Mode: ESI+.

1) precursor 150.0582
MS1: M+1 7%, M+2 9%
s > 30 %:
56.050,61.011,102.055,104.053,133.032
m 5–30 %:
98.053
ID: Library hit: Methionine; C5H11NO2S; [M+H]+; C(=O)(O)C(N)CCSC. (Organic acids and derivatives / Carboxylic acids and derivatives). RT = 534 s Collision energy 40.
Fragment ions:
  m/z 133.032 C5H9O2S+ loss of NH3
  m/z 104.053 C4H10NS+ loss of CH2O2
  m/z 102.055 C4H8NO2+ loss of CH4S
  m/z 61.011 C2H5S+ loss of C3H7NO2
  m/z 56.050 C3H6N+ loss of C2H6O2S

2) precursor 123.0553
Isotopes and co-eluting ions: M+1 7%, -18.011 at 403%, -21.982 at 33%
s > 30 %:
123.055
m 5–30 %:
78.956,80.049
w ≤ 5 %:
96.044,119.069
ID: C6H7N2O+; most likely C6H6N2O as [M+H]+. No structure assigned. RT = 540 s Collision energy 40.
Fragment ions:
  m/z 123.055 C6H7N2O+ precursor
  m/z 96.044 C5H6NO+ loss of HCN
  m/z 80.049 C5H6N+ loss of HNCO
Candidates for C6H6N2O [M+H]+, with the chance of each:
  Nicotinamide, NC(=O)c1cccnc1 0.30
  Isonicotinamide, NC(=O)c1ccncc1 0.30
  none of these 0.40

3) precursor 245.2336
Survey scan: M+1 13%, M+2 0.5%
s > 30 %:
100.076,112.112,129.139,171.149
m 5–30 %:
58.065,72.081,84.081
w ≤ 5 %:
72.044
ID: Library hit: N1-acetylspermine; C12H28N4O; [M+H]+; CC(=O)NCCCNCCCCNCCCN. Belongs to Organic acids and derivatives / Carboxylic acids and derivatives. RT = 562 s Collision energy 40.
Fragment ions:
  m/z 171.149 C9H19N2O+ from *CCCCNCCCNC(C)=O
  m/z 129.139 C7H17N2+ from *CCCCNCCCN
  m/z 112.112 C7H14N+
  m/z 100.076 C5H10NO+ from *CCCNC(C)=O
  m/z 84.081 C5H10N+
  m/z 72.044 C3H6NO+
  m/z 58.065 C3H8N+

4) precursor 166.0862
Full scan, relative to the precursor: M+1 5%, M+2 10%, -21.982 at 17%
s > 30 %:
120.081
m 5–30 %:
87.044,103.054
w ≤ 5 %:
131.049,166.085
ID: Phenylalanine, NC(Cc1ccccc1)C(=O)O; C9H11NO2, [M+H]+. No standard was run. Class: Carboxylic acids and derivatives. RT = 544 s Collision energy 40.
Fragment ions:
  m/z 166.085 C9H12NO2+ precursor
  m/z 120.081 C8H10N+ phenylalanine immonium
  m/z 103.054 C8H7+ loss of CH5NO2
  m/z 87.044 C4H7O2+ loss of C5H5N
Candidates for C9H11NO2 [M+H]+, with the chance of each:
  Phenylalanine, NC(Cc1ccccc1)C(=O)O 0.93
  none of these 0.07

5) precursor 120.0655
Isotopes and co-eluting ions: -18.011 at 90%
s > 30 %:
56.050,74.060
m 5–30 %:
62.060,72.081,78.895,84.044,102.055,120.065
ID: C4H10NO3+; most likely C4H9NO3 as [M+H]+. No structure assigned. Class: Carboxylic acids and derivatives. RT = 558 s Collision energy 40.
Fragment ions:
  m/z 120.065 C4H10NO3+ precursor
  m/z 102.055 C4H8NO2+ loss of H2O
  m/z 84.044 C4H6NO+ loss of 2 H2O
  m/z 74.060 C3H8NO+ loss of CH2O2
  m/z 62.060 C2H8NO+ loss of C2H2O2
  m/z 56.050 C3H6N+ loss of CH2O2 + H2O
Candidates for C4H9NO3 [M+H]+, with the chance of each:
  threonine, CC(O)C(N)C(=O)O 0.16
  none of these 0.84

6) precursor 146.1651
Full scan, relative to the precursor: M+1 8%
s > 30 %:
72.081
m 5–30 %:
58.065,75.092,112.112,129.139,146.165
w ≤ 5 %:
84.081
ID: [M+H]+, C7H19N3, NCCCCNCCCN, spermidine [level 2]. Class: Organic nitrogen compounds > Organonitrogen compounds. RT = 534 s Collision energy 40.
Fragment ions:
  m/z 146.165 C7H20N3+ precursor
  m/z 129.139 C7H17N2+ loss of NH3
  m/z 75.092 C3H11N2+ loss of C4H9N
  m/z 72.081 C4H10N+ from *CCCCN
  m/z 58.065 C3H8N+ loss of C4H12N2

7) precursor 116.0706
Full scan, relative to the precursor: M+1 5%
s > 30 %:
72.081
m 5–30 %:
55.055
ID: The ion is C5H10NO2+. RT = 560 s Collision energy 40.
Fragment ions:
  m/z 72.081 C4H10N+ loss of CO2
  m/z 55.055 C4H7+ loss of CH3NO2

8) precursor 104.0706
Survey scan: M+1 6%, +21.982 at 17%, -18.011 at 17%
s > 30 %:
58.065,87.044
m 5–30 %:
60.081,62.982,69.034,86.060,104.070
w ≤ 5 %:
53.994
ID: C4H10NO2+; most likely C4H9NO2 as [M+H]+. No structure assigned. RT = 556 s Collision energy 40.
Fragment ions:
  m/z 104.070 C4H10NO2+ precursor
  m/z 87.044 C4H7O2+ loss of NH3
  m/z 86.060 C4H8NO+ loss of H2O
  m/z 69.034 C4H5O+ loss of H2O + NH3
  m/z 60.081 C3H10N+ loss of CO2
  m/z 58.065 C3H8N+ loss of CH2O2

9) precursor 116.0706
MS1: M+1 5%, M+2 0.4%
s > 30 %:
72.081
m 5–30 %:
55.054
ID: The ion is C5H10NO2+. RT = 548 s Collision energy 40.
Fragment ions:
  m/z 72.081 C4H10N+ loss of CO2
  m/z 55.054 C4H7+ loss of CH3NO2

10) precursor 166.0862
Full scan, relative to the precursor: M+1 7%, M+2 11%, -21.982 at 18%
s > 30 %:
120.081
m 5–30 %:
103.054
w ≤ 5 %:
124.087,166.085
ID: Phenylalanine, NC(Cc1ccccc1)C(=O)O; C9H11NO2, [M+H]+. No standard was run. Class: Carboxylic acids and derivatives. RT = 532 s Collision energy 40.
Fragment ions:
  m/z 166.085 C9H12NO2+ precursor
  m/z 120.081 C8H10N+ phenylalanine immonium
  m/z 103.054 C8H7+ loss of CH5NO2
Candidates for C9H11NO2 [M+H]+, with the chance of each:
  Phenylalanine, NC(Cc1ccccc1)C(=O)O 0.94
  none of these 0.06

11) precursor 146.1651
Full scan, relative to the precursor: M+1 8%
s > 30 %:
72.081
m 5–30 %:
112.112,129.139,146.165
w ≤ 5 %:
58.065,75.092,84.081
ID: C7H19N3, seen as [M+H]+. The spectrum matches spermidine, NCCCCNCCCN (MSI level 2). (Organic nitrogen compounds > Organonitrogen compounds). RT = 546 s Collision energy 40.
Fragment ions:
  m/z 146.165 C7H20N3+ precursor
  m/z 129.139 C7H17N2+ loss of NH3
  m/z 75.092 C3H11N2+ loss of C4H9N
  m/z 72.081 C4H10N+ from *CCCCN
  m/z 58.065 C3H8N+ loss of C4H12N2

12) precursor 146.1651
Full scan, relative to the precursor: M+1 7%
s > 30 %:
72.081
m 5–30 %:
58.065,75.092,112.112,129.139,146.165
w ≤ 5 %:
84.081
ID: Putatively spermidine (C7H19N3, [M+H]+): NCCCCNCCCN. (Organic nitrogen compounds / Organonitrogen compounds). RT = 558 s Collision energy 40.
Fragment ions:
  m/z 146.165 C7H20N3+ precursor
  m/z 129.139 C7H17N2+ loss of NH3
  m/z 75.092 C3H11N2+ loss of C4H9N
  m/z 72.081 C4H10N+ from *CCCCN
  m/z 58.065 C3H8N+ loss of C4H12N2

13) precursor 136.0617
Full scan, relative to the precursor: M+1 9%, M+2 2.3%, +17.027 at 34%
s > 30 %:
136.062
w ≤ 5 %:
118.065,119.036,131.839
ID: The ion is C5H6N5+. May be an in-source fragment. RT = 554 s Collision energy 40.
Fragment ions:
  m/z 136.062 C5H6N5+ precursor
  m/z 119.036 C5H3N4+ loss of NH3

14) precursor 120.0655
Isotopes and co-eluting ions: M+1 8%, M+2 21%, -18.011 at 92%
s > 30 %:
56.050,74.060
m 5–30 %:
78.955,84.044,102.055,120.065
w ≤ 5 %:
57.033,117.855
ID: C4H10NO3+; most likely C4H9NO3 as [M+H]+. No structure assigned. Class: Carboxylic acids and derivatives. RT = 546 s Collision energy 40.
Fragment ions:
  m/z 120.065 C4H10NO3+ precursor
  m/z 102.055 C4H8NO2+ loss of H2O
  m/z 84.044 C4H6NO+ loss of 2 H2O
  m/z 74.060 C3H8NO+ loss of CH2O2
  m/z 57.033 C3H5O+ loss of CH5NO2
  m/z 56.050 C3H6N+ loss of CH2O2 + H2O
Candidates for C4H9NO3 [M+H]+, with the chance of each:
  threonine, CC(O)C(N)C(=O)O 0.16
  none of these 0.84

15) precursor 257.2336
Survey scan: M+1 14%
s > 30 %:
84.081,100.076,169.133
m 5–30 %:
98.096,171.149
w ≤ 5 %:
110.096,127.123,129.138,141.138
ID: C13H29N4O+; most likely C13H28N4O as [M+H]+. No structure assigned. RT = 548 s Collision energy 40.
Fragment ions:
  m/z 171.149 C9H19N2O+ loss of C4H10N2
  m/z 169.133 C9H17N2O+ loss of C4H12N2
  m/z 100.076 C5H10NO+
  m/z 98.096 C6H12N+
  m/z 84.081 C5H10N+

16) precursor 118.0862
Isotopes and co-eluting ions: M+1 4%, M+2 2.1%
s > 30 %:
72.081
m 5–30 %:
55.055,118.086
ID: The ion is C5H12NO2+. Class: Carboxylic acids and derivatives. RT = 536 s Collision energy 40.
Fragment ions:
  m/z 118.086 C5H12NO2+ precursor
  m/z 72.081 C4H10N+ loss of CH2O2
  m/z 55.055 C4H7+ loss of CH5NO2

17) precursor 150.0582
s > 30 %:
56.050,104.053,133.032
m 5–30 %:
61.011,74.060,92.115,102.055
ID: Level 2: Methionine | C5H11NO2S | [M+H]+ | CSCCC(N)C(=O)O. (Organic acids and derivatives > Carboxylic acids and derivatives). RT = 546 s Collision energy 40.
Fragment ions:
  m/z 133.032 C5H9O2S+ loss of NH3
  m/z 104.053 C4H10NS+ loss of CH2O2
  m/z 102.055 C4H8NO2+ loss of CH4S
  m/z 74.060 C3H8NO+ loss of C2H4OS
  m/z 61.011 C2H5S+ loss of C3H7NO2
  m/z 56.050 C3H6N+ loss of C2H6O2S

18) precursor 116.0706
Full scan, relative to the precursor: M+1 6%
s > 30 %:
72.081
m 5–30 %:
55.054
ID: The ion is C5H10NO2+. RT = 524 s Collision energy 40.
Fragment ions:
  m/z 72.081 C4H10N+ loss of CO2
  m/z 55.054 C4H7+ loss of CH3NO2

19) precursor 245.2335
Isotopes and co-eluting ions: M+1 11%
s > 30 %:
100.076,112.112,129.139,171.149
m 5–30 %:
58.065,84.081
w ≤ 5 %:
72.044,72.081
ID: [M+H]+ of N1-acetylspermine (C12H28N4O); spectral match. C(CCNC(C)=O)NCCCCNCCCN Stereochemistry is not determined. (Carboxylic acids and derivatives). RT = 550 s Collision energy 40.
Fragment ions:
  m/z 171.149 C9H19N2O+ from *CCCCNCCCNC(C)=O
  m/z 129.139 C7H17N2+ from *CCCCNCCCN
  m/z 112.112 C7H14N+
  m/z 100.076 C5H10NO+ from *CCCNC(C)=O
  m/z 84.081 C5H10N+
  m/z 72.044 C3H6NO+
  m/z 58.065 C3H8N+

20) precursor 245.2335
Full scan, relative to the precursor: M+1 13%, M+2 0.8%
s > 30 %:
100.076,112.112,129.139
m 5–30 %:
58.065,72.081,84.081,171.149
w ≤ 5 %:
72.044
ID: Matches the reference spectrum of N1-acetylspermine. Formula C12H28N4O, ion [M+H]+, structure CC(=O)NCCCNCCCCNCCCN. Compound class: Carboxylic acids and derivatives. RT = 538 s Collision energy 40.
Fragment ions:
  m/z 171.149 C9H19N2O+ from *CCCCNCCCNC(C)=O
  m/z 129.139 C7H17N2+ from *CCCCNCCCN
  m/z 112.112 C7H14N+
  m/z 100.076 C5H10NO+ from *CCCNC(C)=O
  m/z 84.081 C5H10N+
  m/z 72.044 C3H6NO+
  m/z 58.065 C3H8N+

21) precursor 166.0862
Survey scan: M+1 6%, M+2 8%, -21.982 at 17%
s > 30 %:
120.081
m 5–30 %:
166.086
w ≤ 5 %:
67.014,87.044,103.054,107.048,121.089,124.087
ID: Phenylalanine, NC(Cc1ccccc1)C(=O)O; C9H11NO2, [M+H]+. No standard was run. Class: Carboxylic acids and derivatives. RT = 556 s Collision energy 40.
Fragment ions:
  m/z 166.086 C9H12NO2+ precursor
  m/z 120.081 C8H10N+ phenylalanine immonium
  m/z 87.044 C4H7O2+ loss of C5H5N
Candidates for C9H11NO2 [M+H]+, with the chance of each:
  Phenylalanine, NC(Cc1ccccc1)C(=O)O 0.93
  none of these 0.07

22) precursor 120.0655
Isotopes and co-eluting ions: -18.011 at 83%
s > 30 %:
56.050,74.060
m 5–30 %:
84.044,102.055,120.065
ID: C4H10NO3+; most likely C4H9NO3 as [M+H]+. No structure assigned. Class: Carboxylic acids and derivatives. RT = 534 s Collision energy 40.
Fragment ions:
  m/z 120.065 C4H10NO3+ precursor
  m/z 102.055 C4H8NO2+ loss of H2O
  m/z 84.044 C4H6NO+ loss of 2 H2O
  m/z 74.060 C3H8NO+ loss of CH2O2
  m/z 56.050 C3H6N+ loss of CH2O2 + H2O
Candidates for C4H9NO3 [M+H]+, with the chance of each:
  threonine, CC(O)C(N)C(=O)O 0.16
  none of these 0.84

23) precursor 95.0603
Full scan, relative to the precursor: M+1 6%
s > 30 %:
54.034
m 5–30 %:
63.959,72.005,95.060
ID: The ion is C5H7N2+. RT = 524 s Collision energy 40.
Fragment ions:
  m/z 95.060 C5H7N2+ precursor
  m/z 54.034 C3H4N+ loss of C2H3N

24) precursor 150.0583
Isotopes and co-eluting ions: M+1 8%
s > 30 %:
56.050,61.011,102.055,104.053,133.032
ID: C5H11NO2S, seen as [M+H]+. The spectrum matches Methionine, CSCCC(N)C(=O)O (MSI level 2). (Organic acids and derivatives > Carboxylic acids and derivatives). RT = 522 s Collision energy 40.
Fragment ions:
  m/z 133.032 C5H9O2S+ loss of NH3
  m/z 104.053 C4H10NS+ loss of CH2O2
  m/z 102.055 C4H8NO2+ loss of CH4S
  m/z 61.011 C2H5S+ loss of C3H7NO2
  m/z 56.050 C3H6N+ loss of C2H6O2S

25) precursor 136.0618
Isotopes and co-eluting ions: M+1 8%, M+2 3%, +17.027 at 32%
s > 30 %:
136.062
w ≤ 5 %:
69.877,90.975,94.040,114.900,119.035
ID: The ion is C5H6N5+. Class: Imidazopyrimidines. RT = 530 s Collision energy 40.
Fragment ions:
  m/z 136.062 C5H6N5+ precursor
  m/z 119.035 C5H3N4+ loss of NH3
  m/z 94.040 C4H4N3+ loss of CH2N2

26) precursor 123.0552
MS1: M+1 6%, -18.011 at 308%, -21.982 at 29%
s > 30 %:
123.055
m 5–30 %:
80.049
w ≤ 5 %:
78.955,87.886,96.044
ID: C6H7N2O+; most likely C6H6N2O as [M+H]+. No structure assigned. RT = 552 s Collision energy 40.
Fragment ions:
  m/z 123.055 C6H7N2O+ precursor
  m/z 96.044 C5H6NO+ loss of HCN
  m/z 80.049 C5H6N+ loss of HNCO
Candidates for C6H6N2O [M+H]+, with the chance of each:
  Nicotinamide, NC(=O)c1cccnc1 0.30
  Isonicotinamide, NC(=O)c1ccncc1 0.30
  none of these 0.40

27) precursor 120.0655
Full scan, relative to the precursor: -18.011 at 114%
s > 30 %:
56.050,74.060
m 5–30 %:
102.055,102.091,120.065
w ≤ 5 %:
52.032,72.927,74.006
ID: C4H10NO3+; most likely C4H9NO3 as [M+H]+. No structure assigned. Class: Carboxylic acids and derivatives. RT = 522 s Collision energy 40.
Fragment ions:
  m/z 120.065 C4H10NO3+ precursor
  m/z 102.055 C4H8NO2+ loss of H2O
  m/z 74.060 C3H8NO+ loss of CH2O2
  m/z 56.050 C3H6N+ loss of CH2O2 + H2O
Candidates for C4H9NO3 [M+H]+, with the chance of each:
  threonine, CC(O)C(N)C(=O)O 0.16
  none of these 0.84

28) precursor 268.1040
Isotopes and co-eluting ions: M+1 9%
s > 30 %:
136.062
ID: The ion is C10H14N5O4+. RT = 544 s Collision energy 40.
Fragment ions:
  m/z 136.062 C5H6N5+
Candidates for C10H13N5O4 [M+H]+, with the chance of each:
  2-(hydroxymethyl)-5-(2-imino-1H-purin-9-yl)oxolane-3,4-diol, N=c1nc2c(c[nH]1)ncn2C1OC(CO)C(O)C1O 0.14
  Adenosine, Nc1ncnc2c1ncn2C1OC(CO)C(O)C1O 0.07
  Nc1nncc2c1ncn2C1OC(CO)C(O)C1O 0.04
  2-(6-aminopurin-9-yl)oxane-3,4,5-triol, Nc1ncnc2c1ncn2C1OCC(O)C(O)C1O 0.04
  none of these 0.71

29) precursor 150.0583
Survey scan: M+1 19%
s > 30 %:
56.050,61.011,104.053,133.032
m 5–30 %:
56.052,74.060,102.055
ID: [M+H]+, C5H11NO2S, CSCCC(N)C(=O)O, Methionine [level 2]. Class: Carboxylic acids and derivatives. RT = 558 s Collision energy 40.
Fragment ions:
  m/z 133.032 C5H9O2S+ loss of NH3
  m/z 104.053 C4H10NS+ loss of CH2O2
  m/z 102.055 C4H8NO2+ loss of CH4S
  m/z 74.060 C3H8NO+ loss of C2H4OS
  m/z 61.011 C2H5S+ loss of C3H7NO2
  m/z 56.050 C3H6N+ loss of C2H6O2S

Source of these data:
Sample origin: Homo sapiens
MS platform: Thermo Q Exactive Plus Orbitrap
Clinical group: glioblastoma
Material: peripheral blood myeloid cells
Sample: chromatography: HILIC; Water''s Xbridge amide (100 x 3mm, 3.5 um); treatment: PBMC
Study: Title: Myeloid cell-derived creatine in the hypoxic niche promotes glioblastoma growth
